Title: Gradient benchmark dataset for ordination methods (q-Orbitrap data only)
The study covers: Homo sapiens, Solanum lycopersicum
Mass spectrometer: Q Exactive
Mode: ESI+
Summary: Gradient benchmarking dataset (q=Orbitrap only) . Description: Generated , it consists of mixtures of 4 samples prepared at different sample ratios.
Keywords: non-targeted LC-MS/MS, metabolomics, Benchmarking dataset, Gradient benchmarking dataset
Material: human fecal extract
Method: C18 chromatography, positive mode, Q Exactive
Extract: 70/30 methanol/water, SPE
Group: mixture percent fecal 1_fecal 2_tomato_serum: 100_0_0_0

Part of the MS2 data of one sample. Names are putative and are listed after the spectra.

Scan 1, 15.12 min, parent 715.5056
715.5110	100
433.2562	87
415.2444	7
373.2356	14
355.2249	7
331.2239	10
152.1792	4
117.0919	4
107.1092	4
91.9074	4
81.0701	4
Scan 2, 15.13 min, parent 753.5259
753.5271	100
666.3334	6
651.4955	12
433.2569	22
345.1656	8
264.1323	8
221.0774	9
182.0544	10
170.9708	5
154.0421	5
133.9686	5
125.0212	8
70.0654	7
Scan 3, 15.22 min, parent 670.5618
367.1640	3
362.1477	4
293.2471	39	C19H33O2+
277.2456	4
276.2394	5
275.2368	100	C19H31O+
274.1858	3
145.1146	3
135.1165	4
121.1013	5
119.0857	33	C9H11+
113.0597	51	C6H9O2+
107.0491	11	C7H7O+
105.0700	12	C8H9+
95.0858	7	C7H11+
95.0491	42	C6H7O+
87.0441	8	C4H7O2+
86.9830	3
81.0701	9	C6H9+
81.0336	23	C5H5O+
79.0544	7	C6H7+
Scan 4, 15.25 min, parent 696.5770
301.2527	100	C21H33O+
283.2419	9	C21H31+
219.2108	17	C16H27+
205.1583	8	C14H21O+
189.1279	6	C13H17O+
165.1278	7	C11H17O+
135.1166	13
135.0805	6	C9H11O+
133.1010	7
131.0855	11	C10H11+
123.1169	7
121.1009	18
121.0649	9	C8H9O+
119.0855	13	C9H11+
113.0597	8	C6H9O2+
109.1009	13	C8H13+
107.0855	12	C8H11+
107.0490	24	C7H7O+
105.0699	46	C8H9+
97.1011	6	C7H13+
95.0856	27	C7H11+
95.0492	88	C6H7O+
93.0699	13	C7H9+
91.0543	14	C7H7+
83.0856	11	C6H11+
81.0701	25	C6H9+
81.0336	73	C5H5O+
79.0544	25	C6H7+
Scan 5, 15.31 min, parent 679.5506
319.2636	13	C21H35O2+
301.2525	100	C21H33O+
283.2416	13	C21H31+
219.2107	17	C16H27+
205.1591	10	C14H21O+
161.1328	8	C12H17+
147.1169	10	C11H15+
145.1011	9	C11H13+
135.1167	18
133.1011	10
131.0855	9	C10H11+
123.1169	9
121.1012	24
119.0854	9	C9H11+
113.0597	74	C6H9O2+
109.1012	16	C8H13+
107.0855	13	C8H11+
107.0492	17	C7H7O+
105.0701	12	C8H9+
95.0855	32	C7H11+
95.0491	84	C6H7O+
93.0699	22	C7H9+
91.0543	15	C7H7+
87.0441	20	C4H7O2+
83.0857	9	C6H11+
81.0700	34	C6H9+
81.0337	54	C5H5O+
79.0545	19	C6H7+
Scan 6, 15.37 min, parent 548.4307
531.4033	7	C33H55O5+ (NH3 lost)
513.3937	5	C33H53O4+ (H2O + NH3 lost)
431.3882	17	C29H51O2+
265.1071	70	C14H17O5+
165.0911	100	C10H13O2+
153.0914	8	C9H13O2+
149.0962	19	C10H13O+
147.0805	6	C10H11O+
137.0961	4	C9H13O+
111.1168	6	C8H15+
97.1012	7	C7H13+
85.1013	3
83.0857	7	C6H11+
71.0858	4	C5H11+
Scan 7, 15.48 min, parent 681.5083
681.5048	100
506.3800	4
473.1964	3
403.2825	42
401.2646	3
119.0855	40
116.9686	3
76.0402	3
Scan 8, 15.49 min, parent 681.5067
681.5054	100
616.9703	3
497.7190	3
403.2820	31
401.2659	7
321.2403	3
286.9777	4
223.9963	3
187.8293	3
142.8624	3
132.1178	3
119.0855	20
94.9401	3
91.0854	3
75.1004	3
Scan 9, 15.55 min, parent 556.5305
538.5193	100	C34H68NO3+ (H2O lost)
520.5082	14	C34H66NO2+ (2 H2O lost)
446.1192	5
312.2884	6
270.2780	30
268.2647	6
252.2683	21	C17H34N+
172.8090	5
168.9804	5
126.8388	4
120.9002	5
109.1013	7	C8H13+
102.9346	4
97.1013	7	C7H13+
95.0855	18	C7H11+
85.1015	6	C6H13+
83.0855	10	C6H11+
81.0699	15	C6H9+
71.0860	6	C5H11+
Scan 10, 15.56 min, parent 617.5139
617.5136	100	precursor
599.5029	13
339.2886	16	C21H39O3+
335.2596	15
261.2206	12	C18H29O+
243.2105	8
173.1322	7	C13H17+
163.1477	9	C12H19+
161.1325	6	C12H17+
149.1323	9	C11H17+
145.1010	9	C11H13+
137.1319	5	C10H17+
135.1169	17
133.1012	10
131.0856	12	C10H11+
123.1166	7
121.1014	22
119.0853	15	C9H11+
109.1011	18	C8H13+
107.0854	18	C8H11+
105.0696	9	C8H9+
97.1011	5	C7H13+
95.0856	42	C7H11+
93.0700	31	C7H9+
91.0541	8	C7H7+
83.0857	15	C6H11+
81.0701	45	C6H9+
79.0544	20	C6H7+
Scan 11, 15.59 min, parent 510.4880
492.4764	7	C32H62NO2+ (H2O lost)
264.2689	6	C18H34N+
236.2371	12	C16H30N+
226.2162	8	C14H28NO+
208.2059	100	C14H26N+
196.2058	7	C13H26N+
96.0811	3
82.0653	13	C5H8N+
Scan 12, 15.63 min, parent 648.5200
293.2480	5	C19H33O2+
291.2318	57	C19H31O2+
275.2366	14	C19H31O+
273.2213	100	C19H29O+
255.2111	6	C19H27+
191.1793	8	C14H23+
145.1011	5	C11H13+
135.1168	9
133.1014	6
131.0854	6	C10H11+
121.1010	12
121.0649	6	C8H9O+
119.0854	8	C9H11+
113.0597	91	C6H9O2+
109.1012	16	C8H13+
107.0856	10	C8H11+
107.0491	32	C7H7O+
105.0699	6	C8H9+
95.0856	23	C7H11+
95.0492	64	C6H7O+
93.0700	11	C7H9+
91.0543	8	C7H7+
87.0442	12	C4H7O2+
85.0286	5	C4H5O2+
83.0493	10	C5H7O+
81.0700	27	C6H9+
81.0337	74	C5H5O+
79.0544	18	C6H7+
Scan 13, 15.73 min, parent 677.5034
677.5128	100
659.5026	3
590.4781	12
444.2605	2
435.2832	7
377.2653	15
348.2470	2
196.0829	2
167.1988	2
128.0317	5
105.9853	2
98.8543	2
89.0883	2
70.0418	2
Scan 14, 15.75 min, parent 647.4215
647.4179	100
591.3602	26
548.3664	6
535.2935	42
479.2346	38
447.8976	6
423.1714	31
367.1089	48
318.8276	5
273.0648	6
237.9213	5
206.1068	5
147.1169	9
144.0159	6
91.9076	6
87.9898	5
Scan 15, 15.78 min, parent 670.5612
295.2631	36	C19H35O2+
277.2526	100	C19H33O+
119.0857	6	C9H11+
113.0596	44	C6H9O2+
95.0855	5	C7H11+
95.0491	50	C6H7O+
87.0443	6	C4H7O2+
83.0856	4
83.0494	6	C5H7O+
81.0702	6	C6H9+
Scan 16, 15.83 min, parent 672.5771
612.5010	4
295.2631	30	C19H35O2+
279.2594	4
278.2565	6
277.2525	100	C19H33O+
119.0851	4
113.0596	43	C6H9O2+
95.0856	6	C7H11+
95.0493	59	C6H7O+
91.9075	4
87.0440	4
83.0857	4	C6H11+
81.0703	4	C6H9+
81.0335	4	C5H5O+
Scan 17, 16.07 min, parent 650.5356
315.9147	5
301.2533	7	C21H33O+
293.2491	25
275.2372	100	C19H31O+
264.1272	5
165.1926	5
133.1002	5
121.1010	6
113.0597	51	C6H9O2+
107.0489	9	C7H7O+
95.0855	11	C7H11+
95.0491	54	C6H7O+
91.0544	6	C7H7+
84.0595	5
83.0494	8	C5H7O+
81.0701	13	C6H9+
81.0336	27	C5H5O+
76.9899	4
Scan 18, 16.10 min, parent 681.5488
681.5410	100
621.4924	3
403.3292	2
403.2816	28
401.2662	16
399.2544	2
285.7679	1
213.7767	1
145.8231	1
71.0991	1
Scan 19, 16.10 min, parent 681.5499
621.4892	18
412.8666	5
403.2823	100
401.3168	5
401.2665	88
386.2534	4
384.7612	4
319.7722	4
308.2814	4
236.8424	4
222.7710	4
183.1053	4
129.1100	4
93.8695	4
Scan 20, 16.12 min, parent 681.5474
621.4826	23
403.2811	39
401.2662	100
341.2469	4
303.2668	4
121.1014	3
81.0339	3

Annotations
1 (715.5056): Unknown.
2 (753.5259): Not annotated.
3 (670.5618): Best formula C39H75NO7 as [M+H]+; not identified further.
4 (696.5770): Tentative composition C41H78NO7+.
5 (679.5506): Ion C41H75O7+; neutral C41H74O7, RDBE 5; structure open.
6 (548.4307): vitamin e succinate, Cc1c(C)c2c(c(C)c1OC(=O)CCC(=O)O)CCC(C)(CCCC(C)CCCC(C)CCCC(C)C)O2 or a close isomer (C33H54O5, [M+NH4]+). Class: Prenol lipids.
Candidates for C33H54O5 [M+NH4]+, with the chance of each: vitamin e succinate, Cc1c(C)c2c(c(C)c1OC(=O)CCC(=O)O)CCC(C)(CCCC(C)CCCC(C)CCCC(C)C)O2, p=36%; Cc1c(C)c(OC(=O)CCC(=O)O)c(C)c2c1CCC(C)(CCCC(C)CCCC(C)CCCC(C)C)O2, p=9%; COC(=O)CC(=O)Oc1c(C)c(C)c2c(c1C)CCC(C)(CCCC(C)CCCC(C)CCCC(C)C)O2, p=6%; CC(=O)OCC(=O)Oc1c(C)c(C)c2c(c1C)CCC(C)(CCCC(C)CCCC(C)CCCC(C)C)O2, p=6%; C=CC(O)OC(=O)Oc1c(C)c(C)c2c(c1C)CCC(C)(CCCC(C)CCCC(C)CCCC(C)C)O2, p=3%; something else, p=40%
7 (681.5083): No annotation.
8 (681.5067): Unknown.
9 (556.5305): Likely formula C34H69NO4 ([M+H]+, ion C34H70NO4+). Class: Sphingolipids. Confidence 0.96.
10 (617.5139): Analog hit: DG 36:6 | [M+H]+ | delta +4.0313 | +H4. That gives C39H68O5 ([M+H]+). Treat the relationship as a lead only.
11 (510.4880): Likely formula C32H63NO3 ([M+H]+, ion C32H64NO3+). Class: Sphingolipids.
12 (648.5200): Tentative composition C39H70NO6+.
13 (677.5034): Unknown.
14 (647.4215): No confident match or formula.
15 (670.5612): Ion C39H76NO7+; neutral C39H75NO7, RDBE 3; structure open.
16 (672.5771): Precursor ion composition C39H78NO7+; no structure assigned.
17 (650.5356): C39H72NO6+ fits the precursor and fragments; [M+NH4]+ of C39H68O6. Structure not assigned.
18 (681.5488): No confident match or formula.
19 (681.5499): Not annotated.
20 (681.5474): No confident match or formula.
